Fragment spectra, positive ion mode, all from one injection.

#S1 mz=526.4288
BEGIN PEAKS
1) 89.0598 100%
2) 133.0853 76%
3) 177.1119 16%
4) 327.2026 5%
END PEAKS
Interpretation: C27H60NO8+; most likely C27H56O8 as [M+NH4]+. No structure assigned. Class: Organooxygen compounds. Retention 23.2 min.
Peaks: 327.2026 C14H31O8+ (loss of C13H29N)
Ranked candidates for C27H56O8 [M+NH4]+: CCCCCCCCCCCCCOCCOCCOCCOCCOCCOCCOCCO 0.19; CCCCCCCCCCCC(C)OCCOCCOCCOCCOCCOCCOCCO (in silico) 0.10; other 0.71

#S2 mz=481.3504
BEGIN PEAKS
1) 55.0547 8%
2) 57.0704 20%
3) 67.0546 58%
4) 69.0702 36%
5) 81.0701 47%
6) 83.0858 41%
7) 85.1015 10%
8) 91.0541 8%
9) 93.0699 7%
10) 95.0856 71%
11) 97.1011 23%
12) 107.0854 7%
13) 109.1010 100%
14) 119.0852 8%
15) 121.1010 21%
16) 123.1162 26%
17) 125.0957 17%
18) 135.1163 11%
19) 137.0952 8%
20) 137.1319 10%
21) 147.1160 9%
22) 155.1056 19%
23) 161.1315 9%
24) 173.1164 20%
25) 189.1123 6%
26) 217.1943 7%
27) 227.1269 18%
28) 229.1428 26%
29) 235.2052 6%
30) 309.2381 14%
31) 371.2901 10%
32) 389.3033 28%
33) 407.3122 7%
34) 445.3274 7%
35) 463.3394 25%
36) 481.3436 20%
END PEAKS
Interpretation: Ion formula C28H49O6+; adduct and structure open. Retention 23.0 min.
Peaks: 55.0547 C4H7+; 57.0704 C4H9+; 67.0546 C5H7+; 69.0702 C5H9+; 81.0701 C6H9+; 83.0858 C6H11+; 85.1015 C6H13+; 91.0541 C7H7+; 93.0699 C7H9+; 95.0856 C7H11+; 97.1011 C7H13+; 107.0854 C8H11+; 109.1010 C8H13+; 119.0852 C9H11+; 121.1010 C9H13+; 123.1162 C9H15+; 125.0957 C8H13O+; 135.1163 C10H15+; 137.0952 C9H13O+; 137.1319 C10H17+; 147.1160 C11H15+; 155.1056 C9H15O2+; 161.1315 C12H17+; 173.1164 C9H17O3+; 189.1123 C9H17O4+; 217.1943 C16H25+; 227.1269 C12H19O4+; 229.1428 C12H21O4+; 235.2052 C16H27O+; 389.3033 C25H41O3+ (loss of C3H8O3); 463.3394 C28H47O5+ (loss of H2O)

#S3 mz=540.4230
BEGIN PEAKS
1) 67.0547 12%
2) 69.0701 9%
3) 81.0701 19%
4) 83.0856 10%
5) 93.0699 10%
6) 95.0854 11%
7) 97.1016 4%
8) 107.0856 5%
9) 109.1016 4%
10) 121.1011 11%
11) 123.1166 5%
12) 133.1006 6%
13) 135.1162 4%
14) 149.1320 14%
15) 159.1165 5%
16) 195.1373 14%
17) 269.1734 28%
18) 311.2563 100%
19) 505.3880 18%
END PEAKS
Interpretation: Ion formula C31H58NO6+; adduct and structure open. Retention 22.9 min.
Peaks: 67.0547 C5H7+; 69.0701 C5H9+; 81.0701 C6H9+; 83.0856 C6H11+; 93.0699 C7H9+; 95.0854 C7H11+; 97.1016 C7H13+; 107.0856 C8H11+; 109.1016 C8H13+; 121.1011 C9H13+; 123.1166 C9H15+; 133.1006 C10H13+; 135.1162 C10H15+; 149.1320 C11H17+; 159.1165 C12H15+; 195.1373 C12H19O2+; 269.1734 C15H25O4+; 311.2563 C19H35O3+; 505.3880 C31H53O5+ (loss of H2O + NH3)

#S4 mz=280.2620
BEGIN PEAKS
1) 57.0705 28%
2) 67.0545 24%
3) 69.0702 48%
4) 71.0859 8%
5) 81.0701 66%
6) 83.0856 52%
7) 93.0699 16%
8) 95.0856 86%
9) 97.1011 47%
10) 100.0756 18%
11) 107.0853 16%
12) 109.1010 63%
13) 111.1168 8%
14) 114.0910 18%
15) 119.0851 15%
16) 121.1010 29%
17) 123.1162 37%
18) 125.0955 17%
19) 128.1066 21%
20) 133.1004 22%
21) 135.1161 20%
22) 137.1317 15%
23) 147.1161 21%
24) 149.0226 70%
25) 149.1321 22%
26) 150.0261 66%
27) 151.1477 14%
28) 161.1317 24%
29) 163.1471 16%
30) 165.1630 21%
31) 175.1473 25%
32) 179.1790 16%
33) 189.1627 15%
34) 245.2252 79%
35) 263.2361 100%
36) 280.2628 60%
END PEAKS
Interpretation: Ion formula C18H34NO+; adduct and structure open. May be an in-source fragment. Retention 23.0 min.
Peaks: 57.0705 C4H9+; 67.0545 C5H7+; 69.0702 C5H9+; 71.0859 C5H11+; 81.0701 C6H9+ (loss of C12H25NO); 83.0856 C6H11+ (loss of C12H23NO); 93.0699 C7H9+ (loss of C11H25NO); 95.0856 C7H11+ (loss of C11H23NO); 97.1011 C7H13+ (loss of C11H21NO); 100.0756 C5H10NO+ (loss of C13H24); 107.0853 C8H11+ (loss of C10H23NO); 109.1010 C8H13+ (loss of C10H21NO); 111.1168 C8H15+ (loss of C10H19NO); 114.0910 C6H12NO+ (loss of C12H22); 119.0851 C9H11+ (loss of C9H23NO); 121.1010 C9H13+ (loss of C9H21NO); 123.1162 C9H15+ (loss of C9H19NO); 125.0955 C8H13O+ (loss of C10H21N); 128.1066 C7H14NO+ (loss of C11H20); 133.1004 C10H13+ (loss of C8H21NO); 135.1161 C10H15+ (loss of C8H19NO); 137.1317 C10H17+ (loss of C8H17NO); 147.1161 C11H15+ (loss of C7H19NO); 149.1321 C11H17+ (loss of C7H17NO); 151.1477 C11H19+ (loss of C7H15NO); 163.1471 C12H19+ (loss of C6H15NO); 165.1630 C12H21+ (loss of C6H13NO); 179.1790 C13H23+ (loss of C5H11NO); 245.2252 C18H29+ (loss of H2O + NH3); 263.2361 C18H31O+ (loss of NH3); 280.2628 precursor

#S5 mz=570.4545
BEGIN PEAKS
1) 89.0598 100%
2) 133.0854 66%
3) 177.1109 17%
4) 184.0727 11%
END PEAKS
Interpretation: C29H64NO9+; most likely C29H60O9 as [M+NH4]+. No structure assigned. Class: Organooxygen compounds. Retention 23.3 min.
Peaks: 89.0598 C4H9O2+; 133.0854 C6H13O3+; 177.1109 C8H17O4+; 184.0727 C9H12O4+•
Ranked candidates for C29H60O9 [M+NH4]+: CCCCCCCCCCCC(C)OCCOCCOCCOCCOCCOCCOCCOCCO 0.26; CCCCCCCCCCCCCOCCOCCOCCOCCOCCOCCOCCOCCO 0.14; CCCCCCCCCCC(CC)OCCOCCOCCOCCOCCOCCOCCOCCO (in silico) 0.04; CCCCCCC(CCCCCC)OCCOCCOCCOCCOCCOCCOCCOCCO (in silico) 0.03; other 0.53

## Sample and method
Source: Olleya algicola
MS platform: Q Exactive Plus
Preparation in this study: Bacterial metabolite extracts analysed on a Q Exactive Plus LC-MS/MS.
This injection: material: bacterial metabolite extract; setting: Wadden Sea isolate
Study: microbeMASST submission MPI Bremen
Repository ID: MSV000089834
